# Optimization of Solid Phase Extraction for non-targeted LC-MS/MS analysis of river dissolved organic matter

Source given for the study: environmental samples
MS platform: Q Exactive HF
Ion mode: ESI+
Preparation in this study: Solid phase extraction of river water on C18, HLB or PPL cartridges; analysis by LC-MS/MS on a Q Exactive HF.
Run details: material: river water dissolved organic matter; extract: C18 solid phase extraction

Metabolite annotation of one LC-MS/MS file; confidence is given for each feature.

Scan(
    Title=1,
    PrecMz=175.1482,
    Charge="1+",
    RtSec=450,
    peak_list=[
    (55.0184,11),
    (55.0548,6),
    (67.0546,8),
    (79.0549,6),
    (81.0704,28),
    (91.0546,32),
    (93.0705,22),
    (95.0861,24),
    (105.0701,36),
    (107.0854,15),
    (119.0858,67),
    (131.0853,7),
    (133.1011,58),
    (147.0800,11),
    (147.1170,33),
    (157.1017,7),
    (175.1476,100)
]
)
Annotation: Composition C13H19+; not identified further. May be an in-source fragment.
Peaks: 55.0548 C4H7+; 67.0546 C5H7+; 79.0549 C6H7+; 81.0704 C6H9+; 91.0546 C7H7+; 93.0705 C7H9+; 95.0861 C7H11+; 105.0701 C8H9+; 107.0854 C8H11+; 119.0858 C9H11+; 131.0853 C10H11+; 133.1011 C10H13+; 147.1170 C11H15+; 175.1476 C13H19+ (precursor)

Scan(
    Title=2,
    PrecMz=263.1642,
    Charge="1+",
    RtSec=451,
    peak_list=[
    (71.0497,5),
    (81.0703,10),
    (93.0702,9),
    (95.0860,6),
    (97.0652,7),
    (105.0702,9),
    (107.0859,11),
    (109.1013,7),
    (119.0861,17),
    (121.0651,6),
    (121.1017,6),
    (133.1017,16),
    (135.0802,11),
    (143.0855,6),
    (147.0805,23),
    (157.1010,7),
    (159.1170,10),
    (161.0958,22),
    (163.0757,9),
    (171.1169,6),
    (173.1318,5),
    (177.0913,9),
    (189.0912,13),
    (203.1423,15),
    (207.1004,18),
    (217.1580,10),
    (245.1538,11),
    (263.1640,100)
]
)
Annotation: Composition C16H23O3+; not identified further.
Peaks: 71.0497 C4H7O+; 81.0703 C6H9+; 93.0702 C7H9+; 95.0860 C7H11+; 97.0652 C6H9O+; 105.0702 C8H9+; 107.0859 C8H11+; 109.1013 C8H13+; 119.0861 C9H11+; 121.0651 C8H9O+; 121.1017 C9H13+; 133.1017 C10H13+; 135.0802 C9H11O+; 143.0855 C11H11+; 147.0805 C10H11O+; 157.1010 C12H13+; 159.1170 C12H15+; 161.0958 C11H13O+; 163.0757 C10H11O2+; 171.1169 C13H15+; 173.1318 C13H17+; 177.0913 C11H13O2+; 189.0912 C12H13O2+; 203.1423 C14H19O+; 217.1580 C15H21O+; 245.1538 C16H21O2+; 263.1640 C16H23O3+ (precursor)

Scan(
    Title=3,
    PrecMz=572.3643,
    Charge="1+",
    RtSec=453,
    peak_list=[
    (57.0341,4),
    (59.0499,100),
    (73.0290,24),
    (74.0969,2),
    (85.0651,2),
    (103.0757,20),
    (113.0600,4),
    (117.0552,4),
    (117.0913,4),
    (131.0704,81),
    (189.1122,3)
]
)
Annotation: Ion C26H54NO12+, likely [M+NH4]+ of C26H50O12; structure open.
Peaks: 59.0499 C3H7O+; 73.0290 C3H5O2+; 103.0757 C5H11O2+; 117.0552 C5H9O3+; 117.0913 C6H13O2+; 131.0704 C6H11O3+

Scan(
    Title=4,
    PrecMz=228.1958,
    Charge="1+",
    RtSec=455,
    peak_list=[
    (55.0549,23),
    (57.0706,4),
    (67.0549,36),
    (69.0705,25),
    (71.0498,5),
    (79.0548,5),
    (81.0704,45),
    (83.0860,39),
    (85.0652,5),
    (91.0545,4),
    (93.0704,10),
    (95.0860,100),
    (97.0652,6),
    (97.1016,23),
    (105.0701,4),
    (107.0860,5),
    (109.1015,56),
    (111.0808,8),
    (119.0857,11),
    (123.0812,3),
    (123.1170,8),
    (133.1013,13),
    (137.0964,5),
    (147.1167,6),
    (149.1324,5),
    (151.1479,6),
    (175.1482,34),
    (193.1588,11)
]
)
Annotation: Composition C13H26NO2+; not identified further. Likely class: Fatty Acyls.
Peaks: 55.0549 C4H7+; 57.0706 C4H9+; 67.0549 C5H7+; 69.0705 C5H9+; 71.0498 C4H7O+; 79.0548 C6H7+; 81.0704 C6H9+; 83.0860 C6H11+; 85.0652 C5H9O+; 93.0704 C7H9+; 95.0860 C7H11+; 97.0652 C6H9O+; 97.1016 C7H13+; 107.0860 C8H11+; 109.1015 C8H13+; 111.0808 C7H11O+; 119.0857 C9H11+; 123.1170 C9H15+; 133.1013 C10H13+; 147.1167 C11H15+; 149.1324 C11H17+; 151.1479 C11H19+; 175.1482 C13H19+; 193.1588 C13H21O+

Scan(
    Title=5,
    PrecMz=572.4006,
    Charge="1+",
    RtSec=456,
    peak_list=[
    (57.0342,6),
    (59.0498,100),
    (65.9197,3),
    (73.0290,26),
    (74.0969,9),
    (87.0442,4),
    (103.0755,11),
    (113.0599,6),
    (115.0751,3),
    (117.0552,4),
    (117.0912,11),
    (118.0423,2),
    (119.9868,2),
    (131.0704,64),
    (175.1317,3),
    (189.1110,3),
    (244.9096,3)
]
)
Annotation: Ion C27H58NO11+, likely [M+NH4]+ of C27H54O11; structure open.
Structure candidates for C27H54O11 [M+NH4]+, most likely first: CC(O)COC(C)COC(C)COC(C)COC(C)COC(C)COC(C)COC(C)COC(C)C(=O)O (in silico): 10%; CC(O)COC(C)COC(C)COC(C)C(=O)OC(C)COC(C)COC(C)COC(C)COC(C)CO: 8%; CC(O)COC(C)COC(C)COC(C)COC(C)COC(C)COC(C)COC(C)COCCC(=O)O: 7%; not listed: 75%
Peaks: 57.0342 C3H5O+; 59.0498 C3H7O+; 73.0290 C3H5O2+; 103.0755 C5H11O2+; 113.0599 C6H9O2+; 117.0912 C6H13O2+; 131.0704 C6H11O3+

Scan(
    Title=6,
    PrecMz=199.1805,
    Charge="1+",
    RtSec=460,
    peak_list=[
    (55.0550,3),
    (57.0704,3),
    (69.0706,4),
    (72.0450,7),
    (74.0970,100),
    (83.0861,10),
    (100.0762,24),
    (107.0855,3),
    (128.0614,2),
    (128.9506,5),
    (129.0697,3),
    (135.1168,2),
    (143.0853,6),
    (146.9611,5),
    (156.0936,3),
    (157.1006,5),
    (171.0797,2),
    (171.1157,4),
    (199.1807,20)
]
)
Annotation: Ion C11H23N2O+, likely [M+H]+ of C11H22N2O; structure open. Likely class: Organic carbonic acids and derivatives.
Structure candidates for C11H22N2O [M+H]+, most likely first: 3-cyclohexyl-1,1-diethylurea, CCN(CC)C(=O)NC1CCCCC1: 20%; not listed: 80%
Peaks: 72.0450 C3H6NO+; 74.0970 C4H12N+; 83.0861 C6H11+; 100.0762 C5H10NO+; 199.1807 C11H23N2O+ (precursor)

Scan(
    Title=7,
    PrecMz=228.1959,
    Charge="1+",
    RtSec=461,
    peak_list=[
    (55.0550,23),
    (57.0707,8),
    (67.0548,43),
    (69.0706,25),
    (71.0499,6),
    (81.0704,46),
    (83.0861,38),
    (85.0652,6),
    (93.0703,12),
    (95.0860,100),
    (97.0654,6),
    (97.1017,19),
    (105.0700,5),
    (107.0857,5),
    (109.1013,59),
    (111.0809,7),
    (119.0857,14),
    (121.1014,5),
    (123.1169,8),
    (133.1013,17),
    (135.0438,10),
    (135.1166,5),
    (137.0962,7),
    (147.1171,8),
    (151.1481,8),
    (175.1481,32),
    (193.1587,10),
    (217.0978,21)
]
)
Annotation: Composition C13H26NO2+; not identified further. Likely class: Fatty Acyls.
Peaks: 55.0550 C4H7+; 57.0707 C4H9+; 67.0548 C5H7+; 69.0706 C5H9+; 71.0499 C4H7O+; 81.0704 C6H9+; 83.0861 C6H11+; 85.0652 C5H9O+; 93.0703 C7H9+; 95.0860 C7H11+; 97.0654 C6H9O+; 97.1017 C7H13+; 105.0700 C8H9+; 107.0857 C8H11+; 109.1013 C8H13+; 111.0809 C7H11O+; 119.0857 C9H11+; 121.1014 C9H13+; 123.1169 C9H15+; 133.1013 C10H13+; 135.1166 C10H15+; 147.1171 C11H15+; 151.1481 C11H19+; 175.1481 C13H19+; 193.1587 C13H21O+

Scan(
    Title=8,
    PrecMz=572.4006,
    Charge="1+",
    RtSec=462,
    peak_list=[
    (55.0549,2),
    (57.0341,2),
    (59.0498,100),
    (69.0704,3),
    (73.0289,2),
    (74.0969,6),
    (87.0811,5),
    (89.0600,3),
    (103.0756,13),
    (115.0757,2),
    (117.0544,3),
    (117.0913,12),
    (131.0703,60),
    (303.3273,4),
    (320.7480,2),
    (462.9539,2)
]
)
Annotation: Ion C27H58NO11+, likely [M+NH4]+ of C27H54O11; structure open.
Structure candidates for C27H54O11 [M+NH4]+, most likely first: CC(O)COC(C)COC(C)COC(C)COC(C)COC(C)COC(C)COC(C)COC(C)C(=O)O (in silico): 10%; CC(O)COC(C)COC(C)COC(C)C(=O)OC(C)COC(C)COC(C)COC(C)COC(C)CO: 8%; CC(O)COC(C)COC(C)COC(C)COC(C)COC(C)COC(C)COC(C)COCCC(=O)O: 7%; not listed: 75%
Peaks: 59.0498 C3H7O+; 87.0811 C5H11O+; 103.0756 C5H11O2+; 117.0913 C6H13O2+; 131.0703 C6H11O3+

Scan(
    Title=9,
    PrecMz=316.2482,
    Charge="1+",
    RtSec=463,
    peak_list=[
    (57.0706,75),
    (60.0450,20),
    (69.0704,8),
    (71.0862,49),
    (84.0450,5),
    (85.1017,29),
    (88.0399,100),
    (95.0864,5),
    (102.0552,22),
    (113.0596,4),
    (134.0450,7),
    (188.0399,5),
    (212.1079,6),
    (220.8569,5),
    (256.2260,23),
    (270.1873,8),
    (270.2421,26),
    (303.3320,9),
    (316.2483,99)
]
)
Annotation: Composition C17H34NO4+; not identified further. Likely class: Carboxylic acids and derivatives.
Peaks: 57.0706 C4H9+; 60.0450 C2H6NO+; 69.0704 C5H9+; 71.0862 C5H11+; 84.0450 C4H6NO+; 85.1017 C6H13+; 88.0399 C3H6NO2+; 95.0864 C7H11+; 102.0552 C4H8NO2+; 113.0596 C6H9O2+; 134.0450 C4H8NO4+; 270.2421 C16H32NO2+; 316.2483 C17H34NO4+ (precursor)

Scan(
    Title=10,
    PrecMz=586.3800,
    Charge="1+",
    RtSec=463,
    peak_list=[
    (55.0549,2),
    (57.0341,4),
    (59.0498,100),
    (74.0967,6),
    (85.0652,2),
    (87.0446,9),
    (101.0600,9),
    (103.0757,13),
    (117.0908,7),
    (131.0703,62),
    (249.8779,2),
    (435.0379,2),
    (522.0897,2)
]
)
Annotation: Ion C27H56NO12+, likely [M+NH4]+ of C27H52O12; structure open.
Peaks: 57.0341 C3H5O+; 59.0498 C3H7O+; 87.0446 C4H7O2+; 101.0600 C5H9O2+; 103.0757 C5H11O2+; 117.0908 C6H13O2+; 131.0703 C6H11O3+

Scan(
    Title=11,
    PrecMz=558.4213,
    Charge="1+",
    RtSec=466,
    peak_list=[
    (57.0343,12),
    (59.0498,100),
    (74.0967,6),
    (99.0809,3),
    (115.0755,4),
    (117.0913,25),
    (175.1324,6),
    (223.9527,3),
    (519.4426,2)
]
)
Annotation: [M+NH4]+ of C27H56O10: PPG (9), CC(O)COC(C)COC(C)COC(C)COC(C)COC(C)COC(C)COC(C)COC(C)CO. Likely class: Organooxygen compounds.
Structure candidates for C27H56O10 [M+NH4]+, most likely first: PPG (9), CC(O)COC(C)COC(C)COC(C)COC(C)COC(C)COC(C)COC(C)COC(C)CO: 97%; not listed: 3%
Peaks: 57.0343 C3H5O+; 59.0498 C3H7O+; 115.0755 C6H11O2+; 117.0913 C6H13O2+; 175.1324 C9H19O3+

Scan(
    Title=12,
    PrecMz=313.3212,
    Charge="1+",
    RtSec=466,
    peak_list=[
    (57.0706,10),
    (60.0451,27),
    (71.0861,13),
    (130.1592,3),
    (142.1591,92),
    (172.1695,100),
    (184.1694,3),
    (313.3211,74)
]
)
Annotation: Ion C19H41N2O+, likely [M+H]+ of C19H40N2O; structure open. Likely class: Carboxylic acids and derivatives.
Structure candidates for C19H40N2O [M+H]+, most likely first: CCCCCCCCNCCC(=O)NCCCCCCCC (in silico): 10%; not listed: 90%
Peaks: 57.0706 C4H9+; 60.0451 C2H6NO+; 71.0861 C5H11+; 142.1591 C9H20N+; 172.1695 C10H22NO+; 313.3211 C19H41N2O+ (precursor)

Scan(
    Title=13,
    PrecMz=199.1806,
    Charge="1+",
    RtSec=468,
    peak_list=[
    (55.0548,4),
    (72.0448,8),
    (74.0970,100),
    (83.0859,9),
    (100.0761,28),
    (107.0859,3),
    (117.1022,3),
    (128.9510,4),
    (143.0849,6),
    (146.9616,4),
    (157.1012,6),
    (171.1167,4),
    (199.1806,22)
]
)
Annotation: Ion C11H23N2O+, likely [M+H]+ of C11H22N2O; structure open. Likely class: Organic carbonic acids and derivatives.
Structure candidates for C11H22N2O [M+H]+, most likely first: 3-cyclohexyl-1,1-diethylurea, CCN(CC)C(=O)NC1CCCCC1: 20%; not listed: 80%
Peaks: 55.0548 C4H7+; 72.0448 C3H6NO+; 74.0970 C4H12N+; 83.0859 C6H11+; 100.0761 C5H10NO+; 199.1806 C11H23N2O+ (precursor)

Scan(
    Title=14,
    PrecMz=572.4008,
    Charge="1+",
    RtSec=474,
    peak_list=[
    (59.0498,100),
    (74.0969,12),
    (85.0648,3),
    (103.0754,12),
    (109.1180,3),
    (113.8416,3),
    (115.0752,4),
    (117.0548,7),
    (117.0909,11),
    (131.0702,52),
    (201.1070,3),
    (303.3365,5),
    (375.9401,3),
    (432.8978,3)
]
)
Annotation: Ion C27H58NO11+, likely [M+NH4]+ of C27H54O11; structure open.
Structure candidates for C27H54O11 [M+NH4]+, most likely first: CC(O)COC(C)COC(C)COC(C)COC(C)COC(C)COC(C)COC(C)COC(C)C(=O)O (in silico): 10%; CC(O)COC(C)COC(C)COC(C)C(=O)OC(C)COC(C)COC(C)COC(C)COC(C)CO: 8%; CC(O)COC(C)COC(C)COC(C)COC(C)COC(C)COC(C)COC(C)COCCC(=O)O: 7%; not listed: 75%
Peaks: 59.0498 C3H7O+; 103.0754 C5H11O2+; 117.0548 C5H9O3+; 117.0909 C6H13O2+; 131.0702 C6H11O3+

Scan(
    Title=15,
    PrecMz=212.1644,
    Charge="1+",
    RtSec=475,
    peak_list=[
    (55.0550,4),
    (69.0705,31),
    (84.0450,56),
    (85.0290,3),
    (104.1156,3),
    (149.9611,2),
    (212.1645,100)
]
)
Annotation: Composition C12H22NO2+; not identified further.
Peaks: 55.0550 C4H7+; 69.0705 C5H9+; 84.0450 C4H6NO+; 85.0290 C4H5O2+; 212.1645 C12H22NO2+ (precursor)

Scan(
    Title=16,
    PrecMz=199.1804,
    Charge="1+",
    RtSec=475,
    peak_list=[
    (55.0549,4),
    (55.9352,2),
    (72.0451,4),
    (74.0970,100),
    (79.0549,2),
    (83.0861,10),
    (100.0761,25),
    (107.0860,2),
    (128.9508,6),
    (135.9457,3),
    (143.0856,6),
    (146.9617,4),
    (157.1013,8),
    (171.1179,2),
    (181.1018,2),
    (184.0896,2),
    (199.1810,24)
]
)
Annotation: Ion C11H23N2O+, likely [M+H]+ of C11H22N2O; structure open. Likely class: Organic carbonic acids and derivatives.
Structure candidates for C11H22N2O [M+H]+, most likely first: 3-cyclohexyl-1,1-diethylurea, CCN(CC)C(=O)NC1CCCCC1: 42%; not listed: 58%
Peaks: 74.0970 C4H12N+; 83.0861 C6H11+; 100.0761 C5H10NO+; 199.1810 C11H23N2O+ (precursor)

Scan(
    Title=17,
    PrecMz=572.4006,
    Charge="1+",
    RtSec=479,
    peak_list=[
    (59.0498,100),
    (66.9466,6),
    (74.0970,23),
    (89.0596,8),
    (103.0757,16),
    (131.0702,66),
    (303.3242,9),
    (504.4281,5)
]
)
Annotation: Composition C27H58NO11+; not identified further.
Peaks: 59.0498 C3H7O+; 89.0596 C4H9O2+; 103.0757 C5H11O2+; 131.0702 C6H11O3+

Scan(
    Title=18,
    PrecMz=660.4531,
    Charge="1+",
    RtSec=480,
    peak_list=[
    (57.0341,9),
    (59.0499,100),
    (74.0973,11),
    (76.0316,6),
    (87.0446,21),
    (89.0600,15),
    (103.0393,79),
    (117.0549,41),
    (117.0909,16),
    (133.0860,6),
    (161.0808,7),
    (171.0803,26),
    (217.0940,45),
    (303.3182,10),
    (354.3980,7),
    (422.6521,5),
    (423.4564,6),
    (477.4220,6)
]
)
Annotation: Composition C31H66NO13+; not identified further.
Peaks: 57.0341 C3H5O+; 59.0499 C3H7O+; 87.0446 C4H7O2+; 89.0600 C4H9O2+; 103.0393 C4H7O3+; 117.0549 C5H9O3+; 117.0909 C6H13O2+; 133.0860 C6H13O3+; 161.0808 C7H13O4+; 171.0803 C12H11O+; 423.4564 C29H59O+

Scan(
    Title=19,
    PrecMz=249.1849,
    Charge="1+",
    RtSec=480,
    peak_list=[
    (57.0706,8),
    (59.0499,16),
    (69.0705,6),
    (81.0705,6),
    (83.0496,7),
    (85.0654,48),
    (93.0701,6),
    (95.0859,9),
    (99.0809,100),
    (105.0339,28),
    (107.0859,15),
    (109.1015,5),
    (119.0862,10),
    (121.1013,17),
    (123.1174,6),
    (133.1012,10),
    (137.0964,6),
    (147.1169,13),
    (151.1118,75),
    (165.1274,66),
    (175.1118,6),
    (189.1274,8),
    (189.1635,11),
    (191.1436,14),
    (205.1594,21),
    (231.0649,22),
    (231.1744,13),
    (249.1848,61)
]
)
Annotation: Composition C16H25O2+; not identified further.
Peaks: 57.0706 C4H9+; 59.0499 C3H7O+; 69.0705 C5H9+; 81.0705 C6H9+; 83.0496 C5H7O+; 85.0654 C5H9O+; 93.0701 C7H9+; 95.0859 C7H11+; 99.0809 C6H11O+; 105.0339 C7H5O+; 107.0859 C8H11+; 109.1015 C8H13+; 119.0862 C9H11+; 121.1013 C9H13+; 123.1174 C9H15+; 133.1012 C10H13+; 137.0964 C9H13O+; 147.1169 C11H15+; 151.1118 C10H15O+; 165.1274 C11H17O+; 175.1118 C12H15O+; 189.1274 C13H17O+; 189.1635 C14H21+; 191.1436 C13H19O+; 205.1594 C14H21O+; 231.1744 C16H23O+; 249.1848 C16H25O2+ (precursor)

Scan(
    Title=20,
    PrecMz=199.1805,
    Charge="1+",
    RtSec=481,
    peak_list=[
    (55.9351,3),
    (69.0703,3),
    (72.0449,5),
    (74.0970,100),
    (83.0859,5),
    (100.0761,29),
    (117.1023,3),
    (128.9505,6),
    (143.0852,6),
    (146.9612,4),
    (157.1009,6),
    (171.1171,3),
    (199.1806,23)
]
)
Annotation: Ion C11H23N2O+, likely [M+H]+ of C11H22N2O; structure open. Likely class: Organic carbonic acids and derivatives.
Structure candidates for C11H22N2O [M+H]+, most likely first: 3-cyclohexyl-1,1-diethylurea, CCN(CC)C(=O)NC1CCCCC1: 46%; not listed: 54%
Peaks: 72.0449 C3H6NO+; 74.0970 C4H12N+; 83.0859 C6H11+; 100.0761 C5H10NO+; 199.1806 C11H23N2O+ (precursor)

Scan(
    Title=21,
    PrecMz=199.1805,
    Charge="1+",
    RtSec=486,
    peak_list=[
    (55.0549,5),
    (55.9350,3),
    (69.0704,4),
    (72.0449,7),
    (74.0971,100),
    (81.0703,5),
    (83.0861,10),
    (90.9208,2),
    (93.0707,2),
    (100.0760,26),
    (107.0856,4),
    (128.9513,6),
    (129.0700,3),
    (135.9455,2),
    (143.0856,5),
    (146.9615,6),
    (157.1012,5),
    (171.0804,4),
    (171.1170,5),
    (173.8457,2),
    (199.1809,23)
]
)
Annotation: Ion C11H23N2O+, likely [M+H]+ of C11H22N2O; structure open. Likely class: Organic carbonic acids and derivatives.
Structure candidates for C11H22N2O [M+H]+, most likely first: 3-cyclohexyl-1,1-diethylurea, CCN(CC)C(=O)NC1CCCCC1: 46%; not listed: 54%
Peaks: 55.0549 C4H7+; 72.0449 C3H6NO+; 74.0971 C4H12N+; 81.0703 C6H9+; 83.0861 C6H11+; 100.0760 C5H10NO+; 107.0856 C8H11+; 199.1809 C11H23N2O+ (precursor)

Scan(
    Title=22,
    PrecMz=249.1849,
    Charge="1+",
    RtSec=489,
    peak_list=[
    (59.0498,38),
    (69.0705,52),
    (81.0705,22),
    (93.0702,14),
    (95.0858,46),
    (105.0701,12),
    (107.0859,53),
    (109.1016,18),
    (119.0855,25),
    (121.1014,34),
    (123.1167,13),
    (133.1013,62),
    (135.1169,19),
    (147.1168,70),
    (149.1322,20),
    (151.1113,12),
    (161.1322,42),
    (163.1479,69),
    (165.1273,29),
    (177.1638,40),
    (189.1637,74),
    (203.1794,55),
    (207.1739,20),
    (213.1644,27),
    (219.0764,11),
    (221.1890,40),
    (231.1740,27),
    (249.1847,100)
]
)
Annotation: Composition C16H25O2+; not identified further.
Peaks: 59.0498 C3H7O+; 69.0705 C5H9+; 81.0705 C6H9+; 93.0702 C7H9+; 95.0858 C7H11+; 105.0701 C8H9+; 107.0859 C8H11+; 109.1016 C8H13+; 119.0855 C9H11+; 121.1014 C9H13+; 123.1167 C9H15+; 133.1013 C10H13+; 135.1169 C10H15+; 147.1168 C11H15+; 149.1322 C11H17+; 151.1113 C10H15O+; 161.1322 C12H17+; 163.1479 C12H19+; 165.1273 C11H17O+; 177.1638 C13H21+; 189.1637 C14H21+; 203.1794 C15H23+; 207.1739 C14H23O+; 213.1644 C16H21+; 231.1740 C16H23O+; 249.1847 C16H25O2+ (precursor)
